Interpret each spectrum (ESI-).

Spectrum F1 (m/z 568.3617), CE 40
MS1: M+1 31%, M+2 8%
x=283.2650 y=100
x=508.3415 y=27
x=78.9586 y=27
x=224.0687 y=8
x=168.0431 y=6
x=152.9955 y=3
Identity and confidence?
[M+HCOO]- of LPC 18:0, C26H54NO7P (rule-based lipid annotation). Branching and the place of the chain on the backbone are not determined. It comes off at 15.2 min.
Annotated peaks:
- 508.3415 C25H51NO7P- (C2H4O2 lost)
- 283.2650 C18H35O2-
- 224.0687 C7H15NO5P-
- 168.0431 C4H11NO4P-
- 78.9586 O3P-

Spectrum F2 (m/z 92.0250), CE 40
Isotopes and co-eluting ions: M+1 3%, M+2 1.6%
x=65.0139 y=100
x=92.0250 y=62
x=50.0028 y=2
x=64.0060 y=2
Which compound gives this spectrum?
Likely formula C4H3N3 ([M-H]-, ion C4H2N3-). Estimated probability 0.97. It comes off at 15.2 min.
Annotated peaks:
- 92.0250 precursor
- 65.0139 C3HN2- (HCN lost)

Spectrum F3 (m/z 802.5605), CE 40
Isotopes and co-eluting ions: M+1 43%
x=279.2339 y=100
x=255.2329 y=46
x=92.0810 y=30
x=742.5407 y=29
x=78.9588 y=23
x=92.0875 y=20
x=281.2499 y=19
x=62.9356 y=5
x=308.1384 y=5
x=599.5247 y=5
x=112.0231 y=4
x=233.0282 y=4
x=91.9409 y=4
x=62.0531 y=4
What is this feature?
[M+HCOO]- of PC 16:0_18:2, C42H80NO8P (rule-based lipid annotation). It comes off at 15.2 min.
Annotated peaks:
- 742.5407 C41H77NO8P- (C2H4O2 lost)
- 599.5247 C36H71O6-
- 279.2339 C18H31O2-
- 255.2329 C16H31O2-
- 78.9588 O3P-

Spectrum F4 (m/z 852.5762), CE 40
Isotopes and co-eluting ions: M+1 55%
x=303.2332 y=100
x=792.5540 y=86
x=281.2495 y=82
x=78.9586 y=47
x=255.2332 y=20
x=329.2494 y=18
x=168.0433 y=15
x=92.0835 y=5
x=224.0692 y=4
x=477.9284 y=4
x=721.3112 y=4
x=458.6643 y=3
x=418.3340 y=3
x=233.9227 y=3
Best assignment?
Level 3: PC 18:1_20:4 | C46H82NO8P | [M+HCOO]-. Double-bond positions are not determined. It comes off at 15.3 min.
Annotated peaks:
- 792.5540 C45H79NO8P- (C2H4O2 lost)
- 329.2494 C22H33O2-
- 303.2332 C20H31O2-
- 281.2495 C18H33O2-
- 255.2332 C16H31O2-
- 224.0692 C7H15NO5P-
- 168.0433 C4H11NO4P-
- 78.9586 O3P-

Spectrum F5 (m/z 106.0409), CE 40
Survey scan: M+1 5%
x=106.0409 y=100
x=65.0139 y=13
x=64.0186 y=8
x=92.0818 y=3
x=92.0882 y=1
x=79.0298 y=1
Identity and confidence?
Likely formula C5H5N3 ([M-H]-, ion C5H4N3-). Estimated probability 0.98. It comes off at 15.3 min.
Annotated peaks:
- 106.0409 precursor
- 79.0298 C4H3N2- (HCN lost)
- 65.0139 C3HN2- (C2H3N lost)
- 64.0186 C4H2N- (CH2N2 lost)
Structure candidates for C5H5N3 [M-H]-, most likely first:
- 2-(1-aminoethylidene)propanedinitrile, CC(N)=C(C#N)C#N (0.06)
- CC(CC#N)=NC#N (in silico) (0.05)
- something else (0.89)

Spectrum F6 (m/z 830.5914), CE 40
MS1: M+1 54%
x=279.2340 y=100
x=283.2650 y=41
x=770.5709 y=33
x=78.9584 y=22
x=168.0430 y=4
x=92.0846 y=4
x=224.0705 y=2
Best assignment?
phosphatidylcholine; PC 18:0_18:2; C44H84NO8P; [M+HCOO]-. It comes off at 15.3 min.
Annotated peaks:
- 770.5709 C43H81NO8P- (C2H4O2 lost)
- 283.2650 C18H35O2-
- 279.2340 C18H31O2-
- 168.0430 C4H11NO4P-
- 78.9584 O3P-

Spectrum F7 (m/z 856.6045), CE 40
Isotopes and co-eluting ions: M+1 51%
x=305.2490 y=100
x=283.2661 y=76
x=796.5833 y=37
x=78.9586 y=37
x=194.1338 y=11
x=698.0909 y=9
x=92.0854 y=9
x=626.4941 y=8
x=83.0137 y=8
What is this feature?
Head-group and chain ions give phosphatidylcholine: PC 18:0_20:3, C46H86NO8P, [M+HCOO]-. Double-bond positions are not determined. It comes off at 15.3 min.
Annotated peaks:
- 305.2490 C20H33O2-
- 83.0137 C4H3O2-
- 78.9586 O3P-

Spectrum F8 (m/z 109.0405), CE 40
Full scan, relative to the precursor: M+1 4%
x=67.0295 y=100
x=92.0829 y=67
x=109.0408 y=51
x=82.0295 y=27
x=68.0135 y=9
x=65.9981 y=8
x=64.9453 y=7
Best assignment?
Likely formula C5H6N2O ([M-H]-, ion C5H5N2O-). Estimated probability 0.98. It comes off at 15.3 min.
Annotated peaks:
- 109.0408 precursor
- 82.0295 C4H4NO- (HCN lost)
- 68.0135 C3H2NO- (C2H3N lost)
- 67.0295 C3H3N2- (C2H2O lost)
- 65.9981 C3NO- (C2H5N lost)
Structure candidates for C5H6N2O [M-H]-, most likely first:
- N-[(Z)-2-cyanoethenyl]acetamide, CC(=O)NC=CC#N (0.43)
- N-(1-cyanoethenyl)acetamide, C=C(C#N)NC(C)=O (0.08)
- something else (0.49)

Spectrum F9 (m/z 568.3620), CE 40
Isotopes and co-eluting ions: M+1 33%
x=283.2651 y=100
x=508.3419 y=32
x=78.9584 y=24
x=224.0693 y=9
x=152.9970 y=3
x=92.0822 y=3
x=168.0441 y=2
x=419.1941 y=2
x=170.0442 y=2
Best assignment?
LPC 18:0, C26H54NO7P, [M+HCOO]-; lysophosphatidylcholine by its class-specific fragments. It comes off at 15.4 min.
Annotated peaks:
- 508.3419 C25H51NO7P- (C2H4O2 lost)
- 283.2651 C18H35O2-
- 224.0693 C7H15NO5P-
- 78.9584 O3P-

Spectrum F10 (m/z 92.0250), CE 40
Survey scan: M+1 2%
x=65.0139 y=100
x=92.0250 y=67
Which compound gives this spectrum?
Likely formula C4H3N3 ([M-H]-, ion C4H2N3-). Estimated probability 0.99. It comes off at 15.4 min.
Annotated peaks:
- 92.0250 precursor
- 65.0139 C3HN2- (HCN lost)
Structure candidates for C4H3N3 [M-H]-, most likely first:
- 2-(aminomethylidene)propanedinitrile, N#CC(C#N)=CN (0.29)
- 2-aminobut-2-enedinitrile, N#CC=C(N)C#N (0.05)
- 1H-pyrazole-4-carbonitrile, N#Cc1cn[nH]c1 (0.04)
- something else (0.62)

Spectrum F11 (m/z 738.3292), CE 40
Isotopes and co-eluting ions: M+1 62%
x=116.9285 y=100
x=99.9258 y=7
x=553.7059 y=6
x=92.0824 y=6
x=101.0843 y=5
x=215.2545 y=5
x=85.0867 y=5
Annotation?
No annotation. It comes off at 15.4 min.

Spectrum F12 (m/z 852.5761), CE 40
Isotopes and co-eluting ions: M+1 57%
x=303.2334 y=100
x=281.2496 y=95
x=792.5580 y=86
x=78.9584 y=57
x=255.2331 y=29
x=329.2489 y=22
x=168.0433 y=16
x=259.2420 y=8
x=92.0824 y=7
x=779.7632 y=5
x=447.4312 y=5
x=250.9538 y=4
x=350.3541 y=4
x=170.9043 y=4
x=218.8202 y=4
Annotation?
Fragments are those of a phosphatidylcholine. Mass fits PC 18:1_20:4, C46H82NO8P, as [M+HCOO]-. It comes off at 15.4 min.
Annotated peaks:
- 329.2489 C22H33O2-
- 303.2334 C20H31O2-
- 281.2496 C18H33O2-
- 255.2331 C16H31O2-
- 168.0433 C4H11NO4P-
- 78.9584 O3P-

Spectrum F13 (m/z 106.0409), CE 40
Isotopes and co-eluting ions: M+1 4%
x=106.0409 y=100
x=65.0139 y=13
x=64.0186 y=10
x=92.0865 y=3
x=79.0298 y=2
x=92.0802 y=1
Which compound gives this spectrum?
Likely formula C5H5N3 ([M-H]-, ion C5H4N3-). Estimated probability 0.98. It comes off at 15.5 min.
Annotated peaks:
- 106.0409 precursor
- 79.0298 C4H3N2- (HCN lost)
- 65.0139 C3HN2- (C2H3N lost)
- 64.0186 C4H2N- (CH2N2 lost)
Structure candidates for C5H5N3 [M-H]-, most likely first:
- 2-(1-aminoethylidene)propanedinitrile, CC(N)=C(C#N)C#N (0.06)
- CC(CC#N)=NC#N (in silico) (0.05)
- something else (0.89)

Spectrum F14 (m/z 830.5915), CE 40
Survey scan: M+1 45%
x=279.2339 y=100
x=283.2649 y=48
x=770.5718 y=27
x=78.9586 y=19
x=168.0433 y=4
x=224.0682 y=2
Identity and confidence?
Level 3: PC 18:0_18:2 | C44H84NO8P | [M+HCOO]-. Chain lengths come from the fragments; sn-positions and double-bond positions are open. It comes off at 15.5 min.
Annotated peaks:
- 770.5718 C43H81NO8P- (C2H4O2 lost)
- 283.2649 C18H35O2-
- 279.2339 C18H31O2-
- 168.0433 C4H11NO4P-
- 78.9586 O3P-

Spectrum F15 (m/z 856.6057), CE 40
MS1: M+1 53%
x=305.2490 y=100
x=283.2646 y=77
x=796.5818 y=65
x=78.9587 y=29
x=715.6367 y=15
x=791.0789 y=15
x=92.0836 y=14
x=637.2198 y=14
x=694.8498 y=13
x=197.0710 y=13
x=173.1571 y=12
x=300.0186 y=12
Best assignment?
Level 3: PC 18:0_20:3 | C46H86NO8P | [M+HCOO]-. It comes off at 15.5 min.
Annotated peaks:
- 305.2490 C20H33O2-
- 300.0186 C15H9O5P-•
- 283.2646 C18H35O2-
- 78.9587 O3P-

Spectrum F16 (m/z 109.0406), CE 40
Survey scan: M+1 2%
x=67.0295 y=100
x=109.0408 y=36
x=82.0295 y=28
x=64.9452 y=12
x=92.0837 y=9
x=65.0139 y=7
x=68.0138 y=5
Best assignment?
Likely formula C5H6N2O ([M-H]-, ion C5H5N2O-). Estimated probability 0.95. It comes off at 15.5 min.
Annotated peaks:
- 109.0408 precursor
- 82.0295 C4H4NO- (HCN lost)
- 68.0138 C3H2NO- (C2H3N lost)
- 67.0295 C3H3N2- (C2H2O lost)
- 65.0139 C3HN2- (C2H4O lost)
Structure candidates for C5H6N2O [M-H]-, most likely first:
- N-[(Z)-2-cyanoethenyl]acetamide, CC(=O)NC=CC#N (0.32)
- N-(1-cyanoethenyl)acetamide, C=C(C#N)NC(C)=O (0.12)
- 1-Acetylimidazole, CC(=O)n1ccnc1 (0.04)
- something else (0.52)

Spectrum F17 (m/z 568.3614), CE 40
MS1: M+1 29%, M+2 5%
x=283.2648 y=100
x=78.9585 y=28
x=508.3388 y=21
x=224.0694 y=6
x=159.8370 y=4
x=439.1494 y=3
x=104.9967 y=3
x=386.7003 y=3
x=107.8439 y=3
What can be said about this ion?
Level 3: LPC 18:0 | C26H54NO7P | [M+HCOO]-. Branching and the place of the chain on the backbone are not determined. It comes off at 15.5 min.
Annotated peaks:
- 283.2648 C18H35O2-
- 224.0694 C7H15NO5P-
- 78.9585 O3P-

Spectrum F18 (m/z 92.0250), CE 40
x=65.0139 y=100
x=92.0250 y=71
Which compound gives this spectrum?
Likely formula C4H3N3 ([M-H]-, ion C4H2N3-). Estimated probability 0.97. It comes off at 15.6 min.
Annotated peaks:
- 92.0250 precursor
- 65.0139 C3HN2- (HCN lost)

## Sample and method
Organism or sample type: Canis lupus familiaris
Acquired on: Thermo Q Exactive Orbitrap
Run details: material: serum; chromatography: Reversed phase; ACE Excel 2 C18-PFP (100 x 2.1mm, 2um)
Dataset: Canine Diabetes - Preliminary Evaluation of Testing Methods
